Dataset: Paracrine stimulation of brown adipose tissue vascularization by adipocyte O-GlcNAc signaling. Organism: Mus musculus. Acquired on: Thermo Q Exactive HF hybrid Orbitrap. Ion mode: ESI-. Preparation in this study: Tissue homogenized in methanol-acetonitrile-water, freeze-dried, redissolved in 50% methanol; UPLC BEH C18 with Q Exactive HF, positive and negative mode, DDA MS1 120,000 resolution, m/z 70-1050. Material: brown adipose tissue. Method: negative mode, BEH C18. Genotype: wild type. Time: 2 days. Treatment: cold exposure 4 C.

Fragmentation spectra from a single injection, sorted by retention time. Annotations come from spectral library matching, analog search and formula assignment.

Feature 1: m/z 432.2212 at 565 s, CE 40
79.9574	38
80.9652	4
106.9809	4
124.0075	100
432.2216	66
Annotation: Level 4: C24H35NO4S | [M-H]-.
Peak assignments: 80.9652: HO3S-; 106.9809: C2H3O3S-; 124.0075: C2H6NO3S-; 432.2216: C24H34NO4S- precursor

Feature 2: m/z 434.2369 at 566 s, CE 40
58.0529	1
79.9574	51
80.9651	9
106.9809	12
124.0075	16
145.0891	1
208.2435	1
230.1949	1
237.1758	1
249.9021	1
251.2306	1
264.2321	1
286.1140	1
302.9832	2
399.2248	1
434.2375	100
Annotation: The ion is C24H36NO4S-. Class: Fatty Acyls.
Peak assignments: 80.9651: HO3S-; 106.9809: C2H3O3S-; 124.0075: C2H6NO3S-; 434.2375: C24H36NO4S- precursor

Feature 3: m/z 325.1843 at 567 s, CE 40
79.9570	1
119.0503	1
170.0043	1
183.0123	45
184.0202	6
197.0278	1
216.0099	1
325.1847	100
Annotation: The ion is C18H29O3S-. Class: Benzene and substituted derivatives.
Peak assignments: 183.0123: C8H7O3S-; 184.0202: C8H8O3S-•; 325.1847: C18H29O3S- precursor

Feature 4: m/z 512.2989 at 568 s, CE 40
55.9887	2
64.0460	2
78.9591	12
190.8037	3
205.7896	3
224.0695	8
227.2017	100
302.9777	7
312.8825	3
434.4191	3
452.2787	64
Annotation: Fragments are those of a lysophosphatidylcholine. Mass fits LPC 14:0, C22H46NO7P, as [M+HCOO]-. Branching and the place of the chain on the backbone are not determined.
Peak assignments: 78.9591: O3P-; 224.0695: C7H15NO5P-; 227.2017: C14H27O2-; 452.2787: C21H43NO7P- loss of C2H4O2

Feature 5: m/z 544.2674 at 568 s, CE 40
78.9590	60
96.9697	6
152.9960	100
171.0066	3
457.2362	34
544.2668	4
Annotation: The ion is C26H43NO9P-. Class: Glycerophospholipids.
Peak assignments: 78.9590: O3P-; 96.9697: H2O4P-; 152.9960: C3H6O5P-; 457.2362: C23H38O7P- loss of C3H5NO2; 544.2668: C26H43NO9P- precursor

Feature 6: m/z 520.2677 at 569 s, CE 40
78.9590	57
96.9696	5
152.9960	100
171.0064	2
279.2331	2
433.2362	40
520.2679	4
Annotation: The ion is C24H43NO9P-. Class: Glycerophospholipids.
Peak assignments: 78.9590: O3P-; 96.9696: H2O4P-; 152.9960: C3H6O5P-; 433.2362: C21H38O7P- loss of C3H5NO2; 520.2679: C24H43NO9P- precursor

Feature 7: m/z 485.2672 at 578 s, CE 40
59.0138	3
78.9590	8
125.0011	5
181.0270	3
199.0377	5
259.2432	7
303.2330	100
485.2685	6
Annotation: Ion C25H42O7P-, likely [M-H]- of C25H43O7P; structure open. Class: Glycerophospholipids.
Peak assignments: 78.9590: O3P-; 125.0011: C2H6O4P-; 199.0377: C5H12O6P-; 259.2432: C19H31-; 303.2330: C20H31O2-; 485.2685: C25H42O7P- precursor
Possible structures for C25H43O7P [M-H]- (probability): CCCCCC=CCC=CCC=CCC=CCCCC(=O)OCC(O)COP(=O)(O)OCC (in silico) 10%; CCCCCC=CCC=CCC=CCC=CCCCC(=O)OC(CO)COP(=O)(O)OCC (in silico) 7%; not listed 83%

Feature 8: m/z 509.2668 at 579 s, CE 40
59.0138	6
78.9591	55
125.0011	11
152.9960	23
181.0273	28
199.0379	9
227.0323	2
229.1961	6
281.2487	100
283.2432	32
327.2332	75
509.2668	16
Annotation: Ion formula probably C27H42O7P-.
Peak assignments: 59.0138: C2H3O2-; 78.9591: O3P-; 125.0011: C2H6O4P-; 152.9960: C3H6O5P-; 181.0273: C5H10O5P-; 199.0379: C5H12O6P-; 229.1961: C17H25-; 281.2487: C18H33O2-; 283.2432: C21H31-; 327.2332: C22H31O2-; 509.2668: C27H42O7P- precursor

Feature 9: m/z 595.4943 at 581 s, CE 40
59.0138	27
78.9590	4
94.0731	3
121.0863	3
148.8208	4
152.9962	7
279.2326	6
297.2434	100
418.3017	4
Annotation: The ion is C36H67O6-.
Peak assignments: 59.0138: C2H3O2-; 279.2326: C18H31O2-; 297.2434: C18H33O3-

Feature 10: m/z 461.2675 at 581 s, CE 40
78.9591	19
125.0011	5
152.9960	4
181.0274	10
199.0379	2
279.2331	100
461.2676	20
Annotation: The ion is C23H42O7P-. Class: Glycerophospholipids.
Peak assignments: 78.9591: O3P-; 125.0011: C2H6O4P-; 181.0274: C5H10O5P-; 279.2331: C18H31O2-; 461.2676: C23H42O7P- precursor

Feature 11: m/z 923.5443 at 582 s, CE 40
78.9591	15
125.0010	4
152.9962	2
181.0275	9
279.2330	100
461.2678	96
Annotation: The ion is C46H85O14P2-. Class: Glycerophospholipids. This ion alone may not settle the call.
Peak assignments: 78.9591: O3P-; 125.0010: C2H6O4P-; 181.0275: C5H10O5P-; 279.2330: C18H31O2-

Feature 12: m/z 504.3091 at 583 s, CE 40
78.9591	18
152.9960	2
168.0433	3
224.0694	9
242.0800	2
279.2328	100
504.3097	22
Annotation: The ion is C25H47NO7P-. Class: Glycerophospholipids.
Peak assignments: 78.9591: O3P-; 224.0694: C7H15NO5P-; 279.2328: C18H31O2-; 504.3097: C25H47NO7P- precursor

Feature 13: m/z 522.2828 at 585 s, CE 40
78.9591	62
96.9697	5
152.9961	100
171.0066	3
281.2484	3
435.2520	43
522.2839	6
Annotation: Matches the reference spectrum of LPS 18:1: C24H46NO9P, ion [M-H]-. The chain is known only by its carbons and double bonds. (lysophosphatidylserine).
Peak assignments: 78.9591: O3P-; 96.9697: H2O4P-; 152.9961: C3H6O5P-; 171.0066: C3H8O6P-; 435.2520: C21H40O7P- loss of C3H5NO2; 522.2839: C24H45NO9P- precursor

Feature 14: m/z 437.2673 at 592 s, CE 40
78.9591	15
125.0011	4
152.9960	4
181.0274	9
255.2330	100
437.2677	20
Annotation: Ion C21H42O7P-, likely [M-H]- of C21H43O7P; structure open. Class: Glycerophospholipids.
Peak assignments: 78.9591: O3P-; 125.0011: C2H6O4P-; 181.0274: C5H10O5P-; 255.2330: C16H31O2-; 437.2677: C21H42O7P- precursor
Possible structures for C21H43O7P [M-H]- (probability): CCCCCCCCCCCCCCCC(=O)OCC(O)COP(=O)(O)OCC 50%; CCCCCCCCCCCCCCCC(=O)OCC(O)COP(=O)(OC)OC 10%; CCCCCCCCCCCCCCCC(=O)OC(CO)COP(=O)(O)OCC (in silico) 4%; not listed 36%

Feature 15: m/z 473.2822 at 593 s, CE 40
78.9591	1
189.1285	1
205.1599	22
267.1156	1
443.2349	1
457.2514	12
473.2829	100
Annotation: Ion C28H42O4P-, likely [M-H]- of C28H43O4P; structure open.
Peak assignments: 189.1285: C13H17O-; 205.1599: C14H21O-; 457.2514: C27H38O4P- loss of CH4; 473.2829: C28H42O4P- precursor
Possible structures for C28H43O4P [M-H]- (probability): bis(2,4-ditert-butylphenyl) hydrogen phosphate, CC(C)(C)c1ccc(OP(=O)(O)Oc2ccc(C(C)(C)C)cc2C(C)(C)C)c(C(C)(C)C)c1 44%; bis(3,5-ditert-butyl-4-hydroxyphenyl)phosphinic acid, CC(C)(C)c1cc(P(=O)(O)c2cc(C(C)(C)C)c(O)c(C(C)(C)C)c2)cc(C(C)(C)C)c1O 11%; bis(3,5-ditert-butylphenyl) hydrogen phosphate, CC(C)(C)c1cc(OP(=O)(O)Oc2cc(C(C)(C)C)cc(C(C)(C)C)c2)cc(C(C)(C)C)c1 4%; not listed 41%

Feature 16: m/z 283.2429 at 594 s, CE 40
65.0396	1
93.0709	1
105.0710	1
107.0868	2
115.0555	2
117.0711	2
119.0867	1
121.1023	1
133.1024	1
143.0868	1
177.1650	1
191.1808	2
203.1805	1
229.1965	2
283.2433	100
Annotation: The ion is C21H31-.
Peak assignments: 65.0396: C5H5-; 93.0709: C7H9-; 105.0710: C8H9-; 107.0868: C8H11-; 115.0555: C9H7-; 117.0711: C9H9-; 119.0867: C9H11-; 121.1023: C9H13-; 133.1024: C10H13-; 143.0868: C11H11-; 177.1650: C13H21-; 191.1808: C14H23- loss of C7H8; 203.1805: C15H23- loss of C6H8; 229.1965: C17H25- loss of C4H6; 283.2433: C21H31- precursor

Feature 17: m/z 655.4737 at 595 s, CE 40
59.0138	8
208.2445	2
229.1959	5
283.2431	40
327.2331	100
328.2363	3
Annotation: The ion is C44H63O4-. Class: Fatty Acyls.
Peak assignments: 59.0138: C2H3O2-; 229.1959: C17H25-; 283.2431: C21H31-; 327.2331: C22H31O2-

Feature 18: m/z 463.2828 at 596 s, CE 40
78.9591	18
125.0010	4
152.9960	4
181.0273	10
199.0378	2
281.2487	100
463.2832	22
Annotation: Ion C23H44O7P-, likely [M-H]- of C23H45O7P; structure open. Class: Glycerophospholipids.
Peak assignments: 78.9591: O3P-; 125.0010: C2H6O4P-; 152.9960: C3H6O5P-; 181.0273: C5H10O5P-; 281.2487: C18H33O2-; 463.2832: C23H44O7P- precursor
Possible structures for C23H45O7P [M-H]- (probability): CCCCCCCCC=CCCCCCCCC(=O)OCC(O)COP(=O)(O)OCC 49%; CCCCCCCCC=CCCCCCCCC(=O)OC(CO)COP(=O)(O)OCC (in silico) 5%; not listed 46%

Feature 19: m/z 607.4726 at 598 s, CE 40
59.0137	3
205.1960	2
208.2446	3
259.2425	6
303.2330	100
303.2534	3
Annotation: The ion is C40H63O4-. Class: Fatty Acyls. This ion alone may not settle the call.
Peak assignments: 259.2425: C19H31-; 303.2330: C20H31O2-

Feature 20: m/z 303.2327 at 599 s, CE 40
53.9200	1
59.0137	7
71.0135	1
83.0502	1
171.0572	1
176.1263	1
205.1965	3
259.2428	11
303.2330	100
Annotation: Ion C20H31O2-, likely [M-H]- of C20H32O2; structure open. Class: Fatty Acyls.
Peak assignments: 59.0137: C2H3O2-; 71.0135: C3H3O2-; 83.0502: C5H7O-; 205.1965: C15H25- loss of C5H6O2; 259.2428: C19H31- loss of CO2; 303.2330: C20H31O2- precursor
